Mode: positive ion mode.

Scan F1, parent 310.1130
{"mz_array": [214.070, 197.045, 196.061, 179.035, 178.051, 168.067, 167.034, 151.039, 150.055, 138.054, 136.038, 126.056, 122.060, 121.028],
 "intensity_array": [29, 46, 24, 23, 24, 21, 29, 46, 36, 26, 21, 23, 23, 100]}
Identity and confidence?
Likely formula C11H19NO9 ([M+H]+, ion C11H20NO9+). Class: Organooxygen compounds. Estimated probability 0.97. RT 18 s.
Fragment ions: m/z 214.070 C9H12NO5+ loss of C2H8O4 | m/z 197.045 C9H9O5+ | m/z 196.061 C9H10NO4+ | m/z 179.035 C9H7O4+ | m/z 178.051 C9H8NO3+ | m/z 168.067 C8H10NO3+ | m/z 167.034 C8H7O4+ | m/z 151.039 C8H7O3+ | m/z 150.055 C8H8NO2+ | m/z 138.054 C7H8NO2+ | m/z 136.038 C7H6NO2+ | m/z 126.056 C6H8NO2+ | m/z 122.060 C7H8NO+ | m/z 121.028 C7H5O2+
Chance of each structure for C11H19NO9 [M+H]+: 30% N-acetylneuraminate, CC(=O)NC1C(O)CC(O)(C(=O)O)OC1C(O)C(O)CO | 10% Aceneuramic acid, CC(=O)NC(C(O)CC(=O)C(=O)O)C(O)C(O)C(O)CO | 4% CC(=O)NC1C(O)CC(O)(C(=O)O)OC(C(O)CO)C1O | 4% CC(=O)NC1C(O)CC2(OC1C(O)C(O)CO)OC2(O)O | 4% CC(=O)NC(C(O)C(O)CO)C1OC(O)(C(=O)O)CC1O | 48% not listed

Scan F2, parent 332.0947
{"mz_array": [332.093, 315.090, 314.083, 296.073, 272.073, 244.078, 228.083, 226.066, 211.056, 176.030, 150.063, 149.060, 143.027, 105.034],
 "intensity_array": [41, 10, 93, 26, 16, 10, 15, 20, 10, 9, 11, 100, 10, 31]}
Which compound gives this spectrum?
Likely formula C11H19NO9 ([M+Na]+, ion C11H19NNaO9+). Class: Organooxygen compounds. Estimated probability 0.97. RT 16 s.
Fragment ions: m/z 332.093 precursor | m/z 314.083 C11H17NNaO8+ loss of H2O | m/z 272.073 C9H15NNaO7+ loss of C2H4O2 | m/z 244.078 C8H15NNaO6+ loss of C3H4O3 | m/z 228.083 C8H15NNaO5+ | m/z 226.066 C8H13NNaO5+ | m/z 211.056 C8H12NaO5+ | m/z 149.060 C9H9O2+ | m/z 105.034 C7H5O+
Chance of each structure for C11H19NO9 [M+Na]+: 28% N-acetylneuraminate, CC(=O)NC1C(O)CC(O)(C(=O)O)OC1C(O)C(O)CO | 10% Aceneuramic acid, CC(=O)NC(C(O)CC(=O)C(=O)O)C(O)C(O)C(O)CO | 8% CC(=O)N(O)C1C(O)CC(O)(C(=O)O)OC1CC(O)CO | 7% CC(=O)NC1CC(O)(C(=O)O)OC(C(O)C(O)CO)C1O | 6% CC(=O)NC(O)(CC(=O)C(=O)O)CC(O)C(O)C(O)CO | 41% not listed

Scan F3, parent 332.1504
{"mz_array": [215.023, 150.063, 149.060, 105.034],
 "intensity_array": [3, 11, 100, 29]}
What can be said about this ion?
[M+NH4]+ of C18H18O5: Diethylene glycol dibenzoate, O=C(OCCOCCOC(=O)c1ccccc1)c1ccccc1. Class: Benzene and substituted derivatives. Estimated probability 0.97. RT 200 s.
Fragment ions: m/z 149.060 C9H9O2+ (piece *CCOC(=O)c1ccccc1) | m/z 105.034 C7H5O+ benzoyl
Chance of each structure for C18H18O5 [M+NH4]+: 97% Diethylene glycol dibenzoate, O=C(OCCOCCOC(=O)c1ccccc1)c1ccccc1 | 3% not listed

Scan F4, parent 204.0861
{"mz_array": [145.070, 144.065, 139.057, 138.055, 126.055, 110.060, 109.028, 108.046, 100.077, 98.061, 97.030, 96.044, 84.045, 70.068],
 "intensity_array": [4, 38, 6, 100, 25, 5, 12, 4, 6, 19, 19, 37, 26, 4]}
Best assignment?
[M+H-H2O]+ of N-acetylglucosamine (C8H15NO6); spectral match. CC(O)=NC1C(O)OC(CO)C(O)C1O Could also be N-Acetyl-D-Mannosamine (CC(=O)NC(C=O)C(O)C(O)C(O)CO). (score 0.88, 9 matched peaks). RT 16 s.
Fragment ions: m/z 144.065 C6H10NO3+ loss of C2H4O2 | m/z 138.055 C7H8NO2+ loss of CH6O3 | m/z 126.055 C6H8NO2+ loss of C2H6O3 | m/z 110.060 C6H8NO+ loss of C2H6O4 | m/z 109.028 C6H5O2+ loss of C2H9NO3 | m/z 98.061 C5H8NO+ | m/z 97.030 C5H5O2+ | m/z 96.044 C5H6NO+ | m/z 84.045 C4H6NO+

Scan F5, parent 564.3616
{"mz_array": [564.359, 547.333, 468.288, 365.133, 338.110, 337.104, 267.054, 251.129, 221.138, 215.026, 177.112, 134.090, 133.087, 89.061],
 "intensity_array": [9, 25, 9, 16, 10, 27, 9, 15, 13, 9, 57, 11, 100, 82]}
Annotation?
[M+NH4]+ of C24H50O13. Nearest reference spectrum dodecaethylene glycol, OCCOCCOCCOCCOCCOCCOCCOCCOCCOCCOCCOCCO; the fit is partial, so an isomer is as likely. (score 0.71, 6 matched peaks). RT 198 s.
Fragment ions: m/z 564.359 precursor | m/z 547.333 C24H51O13+ loss of NH3 | m/z 221.138 C10H21O5+ | m/z 177.112 C8H17O4+ | m/z 133.087 C6H13O3+ | m/z 89.061 C4H9O2+

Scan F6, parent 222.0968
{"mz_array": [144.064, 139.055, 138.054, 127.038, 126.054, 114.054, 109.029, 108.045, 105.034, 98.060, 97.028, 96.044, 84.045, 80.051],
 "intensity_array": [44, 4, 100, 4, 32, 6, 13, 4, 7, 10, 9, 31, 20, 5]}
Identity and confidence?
Likely formula C8H15NO6 ([M+H]+, ion C8H16NO6+). Class: Organooxygen compounds. Estimated probability 0.98. RT 18 s.
Fragment ions: m/z 144.064 C6H10NO3+ loss of C2H6O3 | m/z 138.054 C7H8NO2+ loss of CH8O4 | m/z 127.038 C6H7O3+ loss of C2H9NO3 | m/z 126.054 C6H8NO2+ loss of C2H8O4 | m/z 114.054 C5H8NO2+ | m/z 109.029 C6H5O2+ | m/z 108.045 C6H6NO+ | m/z 105.034 C7H5O+ | m/z 98.060 C5H8NO+ | m/z 97.028 C5H5O2+ | m/z 96.044 C5H6NO+ | m/z 84.045 C4H6NO+ | m/z 80.051 C5H6N+
Chance of each structure for C8H15NO6 [M+H]+: 37% N-acetylglucosamine, CC(=O)NC1C(O)OC(CO)C(O)C1O | 11% N-Acetyl-D-Mannosamine, CC(=O)NC(C=O)C(O)C(O)C(O)CO | 4% CC(=O)NC(C(=O)C(O)CO)C(O)CO | 48% not listed

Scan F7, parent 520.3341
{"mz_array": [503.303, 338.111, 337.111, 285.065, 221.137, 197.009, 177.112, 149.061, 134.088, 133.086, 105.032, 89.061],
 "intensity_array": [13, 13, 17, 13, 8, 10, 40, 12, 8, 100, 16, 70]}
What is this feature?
[M+NH4]+ of C22H46O12: undecaethylene glycol, OCCOCCOCCOCCOCCOCCOCCOCCOCCOCCOCCO. Class: Organooxygen compounds. Estimated probability 0.93. RT 193 s.
Fragment ions: m/z 503.303 C22H47O12+ loss of NH3 | m/z 221.137 C10H21O5+ (piece *CCOCCOCCOCCOCCO) | m/z 197.009 C8H5O6+ | m/z 177.112 C8H17O4+ (piece *CCOCCOCCOCCO) | m/z 149.061 C9H9O2+ | m/z 133.086 C6H13O3+ (piece *CCOCCOCCO) | m/z 105.032 C7H5O+ | m/z 89.061 C4H9O2+ (piece *CCOCCO)
Chance of each structure for C22H46O12 [M+NH4]+: 93% undecaethylene glycol, OCCOCCOCCOCCOCCOCCOCCOCCOCCOCCOCCO | 7% not listed

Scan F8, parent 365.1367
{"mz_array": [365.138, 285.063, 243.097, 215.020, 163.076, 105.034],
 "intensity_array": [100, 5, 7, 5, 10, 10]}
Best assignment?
Likely formula C20H22O5 ([M+Na]+, ion C20H22NaO5+). Class: Benzene and substituted derivatives. Estimated probability 0.90. RT 186 s.
Fragment ions: m/z 365.138 precursor | m/z 243.097 C13H16NaO3+ | m/z 163.076 C10H11O2+ | m/z 105.034 C7H5O+
Chance of each structure for C20H22O5 [M+Na]+: 28% Di(propylene glycol) dibenzoate, CC(COCC(C)OC(=O)c1ccccc1)OC(=O)c1ccccc1 | 20% 2-(2-benzoyloxypropoxy)propyl benzoate, CC(COC(=O)c1ccccc1)OCC(C)OC(=O)c1ccccc1 | 14% 3-(3-benzoyloxypropoxy)propyl benzoate, O=C(OCCCOCCCOC(=O)c1ccccc1)c1ccccc1 | 7% 2-(1-benzoyloxypropan-2-yloxy)propyl benzoate, CC(COC(=O)c1ccccc1)OC(C)COC(=O)c1ccccc1 | 31% not listed

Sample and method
Species: Homo sapiens
MS platform: maXis
Preparation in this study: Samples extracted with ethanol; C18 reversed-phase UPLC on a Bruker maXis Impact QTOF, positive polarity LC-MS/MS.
Material: feces
Clinical group: healthy late preterm infant
Method: C18 RP-UPLC maXis Impact positive mode
Accession: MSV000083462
